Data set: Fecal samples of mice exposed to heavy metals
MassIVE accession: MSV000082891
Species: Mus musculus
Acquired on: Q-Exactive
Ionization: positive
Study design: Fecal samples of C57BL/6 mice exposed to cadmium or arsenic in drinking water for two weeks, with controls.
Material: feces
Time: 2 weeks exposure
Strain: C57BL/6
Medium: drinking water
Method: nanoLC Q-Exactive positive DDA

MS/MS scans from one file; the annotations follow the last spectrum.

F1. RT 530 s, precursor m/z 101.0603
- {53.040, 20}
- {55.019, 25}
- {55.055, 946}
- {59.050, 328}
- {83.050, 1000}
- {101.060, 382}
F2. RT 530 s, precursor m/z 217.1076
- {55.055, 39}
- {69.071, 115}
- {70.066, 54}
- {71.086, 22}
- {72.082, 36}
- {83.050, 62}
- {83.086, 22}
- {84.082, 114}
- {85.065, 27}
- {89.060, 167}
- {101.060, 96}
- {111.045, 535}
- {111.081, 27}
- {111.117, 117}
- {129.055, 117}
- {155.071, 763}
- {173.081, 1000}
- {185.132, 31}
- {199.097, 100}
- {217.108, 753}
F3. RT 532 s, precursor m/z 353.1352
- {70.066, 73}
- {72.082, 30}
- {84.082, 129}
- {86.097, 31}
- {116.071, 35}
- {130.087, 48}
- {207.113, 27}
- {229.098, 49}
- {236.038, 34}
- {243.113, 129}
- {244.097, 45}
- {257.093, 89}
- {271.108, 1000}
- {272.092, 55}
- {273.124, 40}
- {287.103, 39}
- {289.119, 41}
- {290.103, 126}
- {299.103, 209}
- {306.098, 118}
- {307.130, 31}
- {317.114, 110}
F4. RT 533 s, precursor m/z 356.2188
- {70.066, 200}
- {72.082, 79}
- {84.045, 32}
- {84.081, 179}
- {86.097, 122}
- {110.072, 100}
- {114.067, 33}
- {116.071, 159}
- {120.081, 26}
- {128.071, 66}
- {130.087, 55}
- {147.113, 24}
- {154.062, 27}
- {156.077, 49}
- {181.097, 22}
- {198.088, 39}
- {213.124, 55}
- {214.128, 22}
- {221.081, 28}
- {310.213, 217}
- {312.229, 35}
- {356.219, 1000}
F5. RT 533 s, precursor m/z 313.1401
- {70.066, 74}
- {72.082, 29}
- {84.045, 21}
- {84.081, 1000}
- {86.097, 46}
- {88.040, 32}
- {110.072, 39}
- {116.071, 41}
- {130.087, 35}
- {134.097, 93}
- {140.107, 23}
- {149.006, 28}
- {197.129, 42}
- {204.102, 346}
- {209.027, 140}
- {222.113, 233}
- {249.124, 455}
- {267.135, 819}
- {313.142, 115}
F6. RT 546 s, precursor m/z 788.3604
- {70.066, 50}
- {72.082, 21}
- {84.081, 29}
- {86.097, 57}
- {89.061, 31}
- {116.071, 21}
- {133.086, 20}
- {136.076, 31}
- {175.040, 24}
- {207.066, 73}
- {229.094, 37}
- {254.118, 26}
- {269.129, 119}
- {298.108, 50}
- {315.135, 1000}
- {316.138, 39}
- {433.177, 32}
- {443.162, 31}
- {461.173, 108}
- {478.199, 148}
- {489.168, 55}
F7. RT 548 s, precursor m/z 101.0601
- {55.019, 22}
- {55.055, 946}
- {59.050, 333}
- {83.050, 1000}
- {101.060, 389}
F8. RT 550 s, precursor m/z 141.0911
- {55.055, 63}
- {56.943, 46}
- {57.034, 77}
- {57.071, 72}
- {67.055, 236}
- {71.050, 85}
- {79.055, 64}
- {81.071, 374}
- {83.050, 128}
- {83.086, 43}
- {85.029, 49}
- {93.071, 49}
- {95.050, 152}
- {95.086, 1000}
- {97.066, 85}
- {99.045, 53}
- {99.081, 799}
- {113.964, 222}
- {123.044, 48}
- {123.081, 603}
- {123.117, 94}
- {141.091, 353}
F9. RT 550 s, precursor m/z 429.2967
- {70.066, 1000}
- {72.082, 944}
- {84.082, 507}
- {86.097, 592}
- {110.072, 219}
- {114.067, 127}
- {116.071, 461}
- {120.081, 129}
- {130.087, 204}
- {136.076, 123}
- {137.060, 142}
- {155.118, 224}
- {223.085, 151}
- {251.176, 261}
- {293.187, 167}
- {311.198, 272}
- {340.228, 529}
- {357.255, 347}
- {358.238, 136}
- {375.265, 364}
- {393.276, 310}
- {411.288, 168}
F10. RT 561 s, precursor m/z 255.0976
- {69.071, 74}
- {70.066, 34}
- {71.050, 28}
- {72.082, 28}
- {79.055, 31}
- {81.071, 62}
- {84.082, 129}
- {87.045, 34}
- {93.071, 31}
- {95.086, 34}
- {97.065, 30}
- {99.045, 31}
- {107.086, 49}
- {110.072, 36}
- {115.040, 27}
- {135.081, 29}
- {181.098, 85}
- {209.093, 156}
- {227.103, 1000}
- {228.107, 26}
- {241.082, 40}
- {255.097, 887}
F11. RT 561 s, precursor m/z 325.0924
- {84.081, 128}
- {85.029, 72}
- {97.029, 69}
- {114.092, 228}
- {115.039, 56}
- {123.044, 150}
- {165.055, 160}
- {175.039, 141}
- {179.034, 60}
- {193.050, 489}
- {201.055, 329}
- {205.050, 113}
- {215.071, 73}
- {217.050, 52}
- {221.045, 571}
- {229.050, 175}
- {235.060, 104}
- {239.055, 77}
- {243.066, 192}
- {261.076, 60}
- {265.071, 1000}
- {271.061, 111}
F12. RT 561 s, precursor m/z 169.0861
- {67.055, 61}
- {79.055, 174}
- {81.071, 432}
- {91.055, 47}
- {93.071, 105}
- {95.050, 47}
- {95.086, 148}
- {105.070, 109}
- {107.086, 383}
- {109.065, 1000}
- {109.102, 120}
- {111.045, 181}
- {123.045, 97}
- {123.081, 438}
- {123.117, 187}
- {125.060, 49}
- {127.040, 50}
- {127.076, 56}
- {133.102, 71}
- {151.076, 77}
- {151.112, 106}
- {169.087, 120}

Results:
F1 (101.0603): Likely formula C5H8O2 ([M+H]+, ion C5H9O2+). Class: Lactones.
Chance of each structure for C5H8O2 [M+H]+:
  0.24 5-valerolactone, O=C1CCCCO1
  0.09 pent-2-enoic acid, CCC=CC(=O)O
  0.05 4-ethyloxetan-2-one, CCC1CC(=O)O1
  0.62 something else
F2 (217.1076): Formula only (level 4): C10H16O5, [M+H]+.
F3 (353.1352): Peaks explained: 299.103 C16H15N2O4+, 271.108 C15H15N2O3+, 84.082 C5H10N+. Ion formula C16H21N2O7+; adduct and structure open. Confidence 0.93.
F4 (356.2188): Best ion formula, uncertain: C17H30N3O5+.
F5 (313.1401): Best ion formula, uncertain: C14H21N2O6+.
Chance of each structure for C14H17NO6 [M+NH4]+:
  0.12 2-[[(1R)-1-carboxy-2-phenylethyl]amino]pentanedioic acid, O=C(O)CCC(NC(Cc1ccccc1)C(=O)O)C(=O)O
  0.88 something else
F6 (788.3604): No annotation.
F7 (101.0601): Ion formula C5H9O2+; adduct and structure open. Class: Lactones. Possibly formed in the source.
F8 (141.0911): Likely formula C8H12O2 ([M+H]+, ion C8H13O2+).
F9 (429.2967): Likely formula C22H40N2O6 ([M+H]+, ion C22H41N2O6+).
F10 (255.0976): Unassigned.
F11 (325.0924): Fragment formulas: 265.071 C13H13O6+, 243.066 C14H11O4+, 229.050 C13H9O4+, 221.045 C11H9O5+, 201.055 C12H9O3+, 193.050 C10H9O4+. Level 4: C15H16O8 | [M+H]+.
F12 (169.0861): Fragment formulas: 123.081 C8H11O+, 109.065 C7H9O+, 107.086 C8H11+, 81.071 C6H9+. Ion formula C9H13O3+; adduct and structure open. Possibly formed in the source. Confidence 0.99.
